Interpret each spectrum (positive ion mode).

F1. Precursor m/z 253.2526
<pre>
[55.0547,67] = C4H7+ (loss of C13H26O)
[57.0704,876] = C4H9+ (loss of C13H24O)
[67.0545,332] = C5H7+ (loss of C12H26O)
[69.0701,179] = C5H9+ (loss of C12H24O)
[71.0495,69] = C4H7O+ (loss of C13H26)
[71.0858,999] = C5H11+ (loss of C12H22O)
[81.0701,649] = C6H9+ (loss of C11H24O)
[83.0857,171] = C6H11+ (loss of C11H22O)
[95.0854,229] = C7H11+ (loss of C10H22O)
[97.1010,132] = C7H13+ (loss of C10H20O)
[99.0799,82] = C6H11O+ (loss of C11H22)
[100.9405,85]
[108.9214,78]
[109.1013,375] = C8H13+ (loss of C9H20O)
[111.1165,100] = C8H15+ (loss of C9H18O)
[123.1165,355] = C9H15+ (loss of C8H18O)
[141.1274,638] = C9H17O+ (loss of C8H16)
[145.1045,70]
[151.1479,81] = C11H19+ (loss of C6H14O)
[217.8904,71]
[235.2421,101] = C17H31+ (loss of H2O)
[253.2522,396] = C17H33O+ precursor
</pre>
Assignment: The ion is C17H33O+. (p = 1.00). RT = 8.2 min

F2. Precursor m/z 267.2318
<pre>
[67.0546,313] = C5H7+
[69.0703,80] = C5H9+ (loss of C12H22O2)
[79.0545,121] = C6H7+ (loss of C11H24O2)
[81.0700,342] = C6H9+ (loss of C11H22O2)
[83.0856,65] = C6H11+ (loss of C11H20O2)
[93.0699,223] = C7H9+ (loss of C10H22O2)
[95.0855,493] = C7H11+ (loss of C10H20O2)
[97.1012,79] = C7H13+ (loss of C10H18O2)
[107.0855,207] = C8H11+ (loss of C9H20O2)
[109.1012,282] = C8H13+ (loss of C9H18O2)
[121.1012,459] = C9H13+ (loss of C8H18O2)
[123.1168,63] = C9H15+ (loss of C8H16O2)
[135.1167,999] = C10H15+ (loss of C7H16O2)
[149.1325,522] = C11H17+ (loss of C6H14O2)
[155.0099,49]
[161.1328,57]
[175.1478,56]
[189.1635,43] = C14H21+ (loss of C3H10O2)
[231.2109,341] = C17H27+ (loss of 2 H2O)
[238.1277,201]
[249.2214,579] = C17H29O+ (loss of H2O)
[267.2315,391] = C17H31O2+ precursor
</pre>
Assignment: The ion is C17H31O2+. (p = 1.00). RT = 8.3 min

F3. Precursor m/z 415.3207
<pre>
[69.0702,200] = C5H9+
[81.0703,32]
[95.0855,55]
[97.0647,83] = C6H9O+
[107.0855,86] = C8H11+
[109.1011,105] = C8H13+
[119.0854,553] = C9H11+
[121.1012,163] = C9H13+
[131.0857,43] = C10H11+
[133.1007,76] = C10H13+
[145.1009,74] = C11H13+
[147.1164,146] = C11H15+
[151.1127,32] = C10H15O+
[157.1010,236] = C12H13+
[159.1166,149] = C12H15+
[171.1170,69] = C13H15+
[175.1116,82] = C12H15O+
[197.1319,55] = C15H17+
[253.1947,596] = C19H25+ (loss of C8H18O3)
[271.2056,999] = C19H27O+ (loss of C8H16O2)
[283.2423,37] = C21H31+ (loss of C6H12O3)
[415.3209,147] = C27H43O3+ precursor
</pre>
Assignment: [M+H]+, C27H42O3, CC1CCC2(OC1)OC1CC3C4CC=C5CC(O)CCC5(C)C4CCC3(C)C1C2C, diosgenin [level 2]. RT = 8.4 min

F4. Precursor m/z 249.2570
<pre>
[55.0547,93] = C4H7+ (loss of C14H26)
[67.0546,582] = C5H7+ (loss of C13H26)
[69.0702,139] = C5H9+ (loss of C13H24)
[79.0544,172] = C6H7+ (loss of C12H26)
[81.0700,783] = C6H9+ (loss of C12H24)
[83.0493,49]
[83.0856,195] = C6H11+ (loss of C12H22)
[93.0699,326] = C7H9+ (loss of C11H24)
[95.0855,903] = C7H11+ (loss of C11H22)
[97.0647,55]
[97.1012,125] = C7H13+ (loss of C11H20)
[107.0855,307] = C8H11+ (loss of C10H22)
[109.1011,523] = C8H13+ (loss of C10H20)
[111.1170,51] = C8H15+ (loss of C10H18)
[119.0854,48]
[121.1011,548] = C9H13+ (loss of C9H20)
[123.1167,137] = C9H15+ (loss of C9H18)
[133.1010,50]
[135.1167,999] = C10H15+ (loss of C8H18)
[149.1325,491] = C11H17+ (loss of C7H16)
[161.1323,49]
[231.2107,380]
</pre>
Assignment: The ion is C18H33+. (p = 1.00). RT = 8.3 min

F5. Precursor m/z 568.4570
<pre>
[57.0704,43] = C4H9+
[62.0604,53] = C2H8NO+
[67.0546,24]
[81.0699,149] = C6H9+
[84.0808,82] = C5H10N+
[95.0856,22]
[102.0914,331] = C5H12NO+
[123.1167,367] = C9H15+
[137.1305,20]
[311.2945,553] = C20H39O2+
[355.7878,21]
[368.3522,999] = C23H46NO2+
[394.3684,65] = C25H48NO2+ (loss of C8H14O4)
[568.4584,262] = C33H62NO6+ precursor
</pre>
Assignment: The ion is C33H62NO6+. (p = 0.99). RT = 8.1 min

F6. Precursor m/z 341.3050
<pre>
[55.0546,179] = C4H7+
[57.0339,128] = C3H5O+
[57.0704,288] = C4H9+
[67.0545,335] = C5H7+
[69.0702,311] = C5H9+
[71.0858,255] = C5H11+
[75.0442,88] = C3H7O2+
[81.0700,803] = C6H9+
[83.0856,516] = C6H11+
[85.0651,50] = C5H9O+
[85.1012,203] = C6H13+
[95.0855,999] = C7H11+
[97.1011,602] = C7H13+
[99.0802,127] = C6H11O+
[109.1010,552] = C8H13+
[111.1166,203] = C8H15+
[123.1166,249] = C9H15+
[135.1152,50]
[137.1323,127] = C10H17+
[249.2565,51]
[267.2679,466] = C18H35O+ (loss of C3H6O2)
[341.3066,400] = C21H41O3+ precursor
</pre>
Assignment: The ion is C21H41O3+. (p = 1.00). RT = 8.3 min

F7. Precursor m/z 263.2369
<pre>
[57.0704,201] = C4H9+
[67.0546,349] = C5H7+ (loss of C13H24O)
[69.0700,174] = C5H9+ (loss of C13H22O)
[71.0859,195] = C5H11+ (loss of C13H20O)
[79.0544,144] = C6H7+ (loss of C12H24O)
[81.0701,567] = C6H9+ (loss of C12H22O)
[83.0857,138] = C6H11+ (loss of C12H20O)
[93.0699,188] = C7H9+ (loss of C11H22O)
[95.0855,552] = C7H11+ (loss of C11H20O)
[105.0700,148] = C8H9+ (loss of C10H22O)
[107.0855,248] = C8H11+ (loss of C10H20O)
[109.1012,383] = C8H13+ (loss of C10H18O)
[119.0856,224] = C9H11+ (loss of C9H20O)
[121.1010,227] = C9H13+ (loss of C9H18O)
[123.1169,220] = C9H15+ (loss of C9H16O)
[133.1012,250] = C10H13+ (loss of C8H18O)
[135.1170,161] = C10H15+ (loss of C8H16O)
[147.1170,179] = C11H15+ (loss of C7H16O)
[149.1325,122] = C11H17+ (loss of C7H14O)
[161.1323,179] = C12H17+ (loss of C6H14O)
[245.2262,678] = C18H29+ (loss of H2O)
[263.2369,999] = C18H31O+ precursor
</pre>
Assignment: The ion is C18H31O+. (p = 1.00). RT = 8.2 min

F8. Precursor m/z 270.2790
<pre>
[57.0704,184] = C4H9+
[71.0858,149] = C5H11+ (loss of C12H25NO)
[71.8956,52]
[83.0770,63]
[97.0664,65]
[107.9979,68]
[164.8927,70]
[270.2788,999] = C17H36NO+ precursor
</pre>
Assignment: The ion is C17H36NO+. (p = 0.98). RT = 8.3 min

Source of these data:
Source given for the study: environmental samples
MS platform: Q Exactive
Preparation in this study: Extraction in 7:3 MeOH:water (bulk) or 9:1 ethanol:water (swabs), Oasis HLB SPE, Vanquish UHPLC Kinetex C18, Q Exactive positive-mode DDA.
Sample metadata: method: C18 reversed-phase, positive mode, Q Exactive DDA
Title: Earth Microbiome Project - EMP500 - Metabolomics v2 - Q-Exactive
